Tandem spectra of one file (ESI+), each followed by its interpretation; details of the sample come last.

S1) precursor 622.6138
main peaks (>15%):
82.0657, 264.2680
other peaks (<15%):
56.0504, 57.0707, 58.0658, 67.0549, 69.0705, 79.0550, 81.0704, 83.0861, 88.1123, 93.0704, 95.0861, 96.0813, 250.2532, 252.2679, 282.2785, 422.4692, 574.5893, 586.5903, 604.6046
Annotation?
Peaks explained: 604.6046 C40H78NO2+, 282.2785 C18H36NO+, 264.2680 C18H34N+, 82.0657 C5H8N+. ceramide; Cer 18:1;O2/22:0; C40H79NO3; [M+H]+. Retention 847 s. CE 40.

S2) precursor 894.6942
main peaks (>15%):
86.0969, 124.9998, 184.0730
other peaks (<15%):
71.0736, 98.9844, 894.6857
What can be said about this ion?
Assigned ions: 184.0730 C5H15NO4P+, 124.9998 C2H6O4P+, 86.0969 C5H12N+. Fragments are those of a phosphatidylcholine. Mass fits PC 44:4, C52H96NO8P, as [M+H]+. Retention 847 s. CE 40.

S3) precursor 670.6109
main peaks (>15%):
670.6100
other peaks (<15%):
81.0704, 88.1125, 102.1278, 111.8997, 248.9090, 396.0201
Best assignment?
[M+Na]+ of Cer 42:2;O2, C42H81NO3. Another ion of the same compound would help confirm this. Retention 848 s. CE 40.

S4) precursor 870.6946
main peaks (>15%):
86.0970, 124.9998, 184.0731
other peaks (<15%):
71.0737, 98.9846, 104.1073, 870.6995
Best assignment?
PC 42:2, C50H96NO8P, [M+H]+; phosphatidylcholine by its class-specific fragments. Retention 848 s. CE 40.

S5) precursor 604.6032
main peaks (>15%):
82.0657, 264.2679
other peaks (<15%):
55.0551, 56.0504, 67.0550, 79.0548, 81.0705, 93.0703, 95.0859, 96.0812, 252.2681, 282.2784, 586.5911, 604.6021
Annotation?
Fragments: 282.2784 C18H36NO+, 264.2679 C18H34N+, 252.2681 C17H34N+, 82.0657 C5H8N+. Ion formula C40H78NO2+; adduct and structure open. Likely class: Sphingolipids. Retention 848 s. CE 40.

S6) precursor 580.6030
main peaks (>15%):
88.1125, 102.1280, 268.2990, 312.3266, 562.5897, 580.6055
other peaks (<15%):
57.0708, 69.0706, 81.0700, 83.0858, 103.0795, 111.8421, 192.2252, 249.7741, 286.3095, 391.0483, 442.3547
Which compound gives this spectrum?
Likely formula C38H77NO2 ([M+H]+, ion C38H78NO2+). Retention 848 s. CE 40.
Structure candidates for C38H77NO2 [M+H]+, most likely first: N-[(2S,3R)-3-hydroxyoctadecan-2-yl]icosanamide, CCCCCCCCCCCCCCCCCCCC(=O)NC(C)C(O)CCCCCCCCCCCCCCC: 12% | CCCCCCCCCCCCCCCCCCCC(=O)NCCCCCCCCCCCC(O)CCCCCC (in silico): 5% | CCCCCCCCCCCCCCCCCCCC(=O)NCCCCCCCCCCCCCCCC(O)CC (in silico): 3% | other: 80%

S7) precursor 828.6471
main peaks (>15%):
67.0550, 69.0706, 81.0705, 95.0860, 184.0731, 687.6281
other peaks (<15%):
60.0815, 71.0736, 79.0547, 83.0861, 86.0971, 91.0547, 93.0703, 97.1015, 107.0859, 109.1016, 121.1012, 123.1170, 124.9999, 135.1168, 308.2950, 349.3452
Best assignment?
Fragment formulas: 687.6281 C45H83O4+, 184.0731 C5H15NO4P+, 81.0705 C6H9+, 69.0706 C5H9+. Ion formula C47H91NO8P+; adduct and structure open. Likely class: Glycerophospholipids. Retention 850 s. CE 40.

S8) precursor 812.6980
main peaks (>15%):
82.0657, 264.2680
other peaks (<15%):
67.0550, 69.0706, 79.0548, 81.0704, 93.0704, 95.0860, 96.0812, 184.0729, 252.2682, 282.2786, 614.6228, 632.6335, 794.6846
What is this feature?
Fragments: 632.6335 C42H82NO2+, 614.6228 C42H80NO+, 264.2680 C18H34N+, 82.0657 C5H8N+. Fragments are those of a hexosylceramide. Mass fits HexCer 18:1;O2/24:0, C48H93NO8, as [M+H]+. Double-bond positions are not determined. Retention 850 s. CE 40.

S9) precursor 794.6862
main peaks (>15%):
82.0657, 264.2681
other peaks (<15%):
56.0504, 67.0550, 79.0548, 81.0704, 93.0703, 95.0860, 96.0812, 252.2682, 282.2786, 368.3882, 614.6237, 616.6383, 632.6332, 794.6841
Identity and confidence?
Likely formula C48H93NO8 ([M+H-H2O]+, ion C48H92NO7+). Retention 851 s. CE 40.

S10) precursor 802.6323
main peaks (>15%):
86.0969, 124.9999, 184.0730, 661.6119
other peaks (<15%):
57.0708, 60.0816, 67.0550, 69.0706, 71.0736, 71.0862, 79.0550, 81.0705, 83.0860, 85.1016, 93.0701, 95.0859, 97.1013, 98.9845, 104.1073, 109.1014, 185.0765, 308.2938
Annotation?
Ion formula C45H89NO8P+; adduct and structure open. Likely class: Glycerophospholipids. Retention 851 s. CE 40.

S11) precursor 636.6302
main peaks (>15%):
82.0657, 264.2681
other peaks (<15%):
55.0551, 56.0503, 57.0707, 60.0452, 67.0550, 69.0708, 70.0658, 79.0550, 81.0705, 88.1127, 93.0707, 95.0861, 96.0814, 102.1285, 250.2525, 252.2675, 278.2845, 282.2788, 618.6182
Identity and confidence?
Lipid: Cer 18:1;O2/23:0 (C41H81NO3, [M+H]+). Double-bond positions are not determined. Retention 860 s. CE 40.

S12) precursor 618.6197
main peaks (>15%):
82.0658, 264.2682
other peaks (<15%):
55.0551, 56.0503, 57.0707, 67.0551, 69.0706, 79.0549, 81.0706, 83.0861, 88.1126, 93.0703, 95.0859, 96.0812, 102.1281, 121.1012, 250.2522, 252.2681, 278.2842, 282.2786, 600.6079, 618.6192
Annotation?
Main product ions: 282.2786 C18H36NO+, 264.2682 C18H34N+, 252.2681 C17H34N+, 250.2522 C17H32N+, 88.1126 C5H14N+, 82.0658 C5H8N+. ceramide; Cer 18:1;O2/23:0; C41H81NO3; [M+H-H2O]+. Retention 861 s. CE 40.

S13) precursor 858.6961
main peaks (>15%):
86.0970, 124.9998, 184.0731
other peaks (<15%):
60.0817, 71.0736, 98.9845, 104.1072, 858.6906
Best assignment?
Main product ions: 184.0731 C5H15NO4P+, 124.9998 C2H6O4P+, 86.0970 C5H12N+, 60.0817 C3H10N+. phosphatidylcholine; PC 41:1; C49H96NO8P; [M+H]+. Only the total of carbons and double bonds is known. Retention 862 s. CE 40.

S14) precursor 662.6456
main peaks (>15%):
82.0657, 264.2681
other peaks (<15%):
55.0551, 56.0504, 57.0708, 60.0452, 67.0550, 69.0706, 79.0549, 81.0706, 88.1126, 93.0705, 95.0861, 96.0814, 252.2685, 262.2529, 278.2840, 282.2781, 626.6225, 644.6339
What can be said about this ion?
Main product ions: 644.6339 C43H82NO2+, 264.2681 C18H34N+, 262.2529 C18H32N+, 82.0657 C5H8N+. Head-group and chain ions give ceramide: Cer 18:1;O2/25:1, C43H83NO3, [M+H]+. Double-bond positions are not determined. Retention 863 s. CE 40.

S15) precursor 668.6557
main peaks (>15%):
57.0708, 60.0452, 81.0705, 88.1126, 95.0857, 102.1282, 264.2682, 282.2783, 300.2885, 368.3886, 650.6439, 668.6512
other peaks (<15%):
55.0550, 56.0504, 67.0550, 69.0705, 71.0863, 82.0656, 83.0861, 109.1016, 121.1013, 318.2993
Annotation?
Likely formula C42H85NO4 ([M+H]+, ion C42H86NO4+). Likely class: Sphingolipids. Retention 865 s. CE 40.

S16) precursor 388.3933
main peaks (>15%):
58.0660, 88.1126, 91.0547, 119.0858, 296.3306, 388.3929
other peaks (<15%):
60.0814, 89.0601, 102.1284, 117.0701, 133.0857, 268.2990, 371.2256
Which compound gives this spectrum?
Main product ions: 119.0858 C9H11+, 91.0547 C7H7+, 88.1126 C5H14N+, 58.0660 C3H8N+. Ion formula C27H50N+; adduct and structure open. Likely class: Benzene and substituted derivatives. Retention 867 s. CE 40.

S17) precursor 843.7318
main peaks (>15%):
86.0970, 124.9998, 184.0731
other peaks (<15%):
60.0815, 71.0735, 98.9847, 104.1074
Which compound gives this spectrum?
Fragments are those of a sphingomyelin. Mass fits SM 44:1;O2, C49H99N2O6P, as [M+H]+. Only the total of carbons and double bonds is known. Retention 873 s. CE 40.

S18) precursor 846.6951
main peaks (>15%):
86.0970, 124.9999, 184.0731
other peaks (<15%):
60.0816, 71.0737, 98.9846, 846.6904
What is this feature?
Fragment formulas: 184.0731 C5H15NO4P+, 124.9999 C2H6O4P+, 86.0970 C5H12N+, 60.0816 C3H10N+. [M+H]+ of PC 40:0, C48H96NO8P (rule-based lipid annotation). Sum composition; the individual chains are not resolved. Retention 874 s. CE 40.

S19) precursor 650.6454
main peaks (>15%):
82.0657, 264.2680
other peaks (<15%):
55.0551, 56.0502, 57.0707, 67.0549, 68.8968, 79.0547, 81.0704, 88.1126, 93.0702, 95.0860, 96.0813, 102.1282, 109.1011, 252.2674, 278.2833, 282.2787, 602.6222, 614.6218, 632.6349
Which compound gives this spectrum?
Lipid: Cer 18:1;O2/24:0 (C42H83NO3, [M+H]+). Double-bond positions are not determined. Retention 874 s. CE 40.

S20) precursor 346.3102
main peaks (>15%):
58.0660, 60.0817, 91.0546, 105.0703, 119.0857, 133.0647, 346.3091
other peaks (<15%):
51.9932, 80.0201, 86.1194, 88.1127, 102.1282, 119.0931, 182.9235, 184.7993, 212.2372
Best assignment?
Ion formula C23H40NO+; adduct and structure open. Retention 874 s. CE 40.

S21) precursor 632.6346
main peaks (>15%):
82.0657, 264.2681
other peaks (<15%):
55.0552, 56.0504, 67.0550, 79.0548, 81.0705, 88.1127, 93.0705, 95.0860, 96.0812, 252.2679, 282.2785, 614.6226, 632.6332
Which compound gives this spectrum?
Assigned ions: 282.2785 C18H36NO+, 264.2681 C18H34N+, 252.2679 C17H34N+, 82.0657 C5H8N+. Lipid: Cer 18:1;O2/24:0 (C42H83NO3, [M+H-H2O]+). Double-bond positions are not determined. Retention 875 s. CE 40.

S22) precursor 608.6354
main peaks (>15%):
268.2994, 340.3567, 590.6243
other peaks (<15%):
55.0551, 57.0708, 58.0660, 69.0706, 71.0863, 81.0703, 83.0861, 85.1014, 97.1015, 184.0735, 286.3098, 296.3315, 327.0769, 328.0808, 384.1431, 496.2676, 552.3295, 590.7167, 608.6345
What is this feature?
Likely formula C40H81NO2 ([M+H]+, ion C40H82NO2+). Retention 876 s. CE 40.
Structure candidates for C40H81NO2 [M+H]+, most likely first: N-[(2S,3R)-3-hydroxyoctadecan-2-yl]docosanamide, CCCCCCCCCCCCCCCCCCCCCC(=O)NC(C)C(O)CCCCCCCCCCCCCCC: 30% | other: 70%

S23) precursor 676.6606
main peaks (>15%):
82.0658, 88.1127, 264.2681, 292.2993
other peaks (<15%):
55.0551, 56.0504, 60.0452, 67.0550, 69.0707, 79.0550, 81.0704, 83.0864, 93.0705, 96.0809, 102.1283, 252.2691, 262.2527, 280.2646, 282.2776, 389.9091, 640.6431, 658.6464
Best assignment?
Peaks explained: 292.2993 C20H38N+, 264.2681 C18H34N+, 252.2691 C17H34N+, 88.1127 C5H14N+, 82.0658 C5H8N+, 60.0452 C2H6NO+. Cer 18:1;O2/26:1, C44H85NO3, [M+H]+; ceramide by its class-specific fragments. Retention 878 s. CE 40.

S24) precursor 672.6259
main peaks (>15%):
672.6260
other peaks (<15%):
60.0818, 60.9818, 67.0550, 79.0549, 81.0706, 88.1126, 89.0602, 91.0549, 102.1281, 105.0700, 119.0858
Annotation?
[M+Na]+ of Cer 42:1;O2, C42H83NO3. Another ion of the same compound would help confirm this. Retention 880 s. CE 40.

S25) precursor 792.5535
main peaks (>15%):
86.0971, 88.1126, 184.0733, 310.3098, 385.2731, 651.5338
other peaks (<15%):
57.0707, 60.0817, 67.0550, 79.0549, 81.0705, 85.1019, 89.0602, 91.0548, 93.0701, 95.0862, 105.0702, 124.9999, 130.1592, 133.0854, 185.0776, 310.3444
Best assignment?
Ion formula C45H79NO8P+; adduct and structure open. Likely class: Glycerophospholipids. Retention 880 s. CE 40.

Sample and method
Source: Mus musculus
Mass spectrometer: Thermo Q Exactive Plus Orbitrap
Sample metadata: material: heart; treatment: transverse aortic constriction; genotype: Fgf21 floxed control (wild type); method: positive ion mode, reversed phase C18; time: 3 days post-surgery; surgery: TAC
Data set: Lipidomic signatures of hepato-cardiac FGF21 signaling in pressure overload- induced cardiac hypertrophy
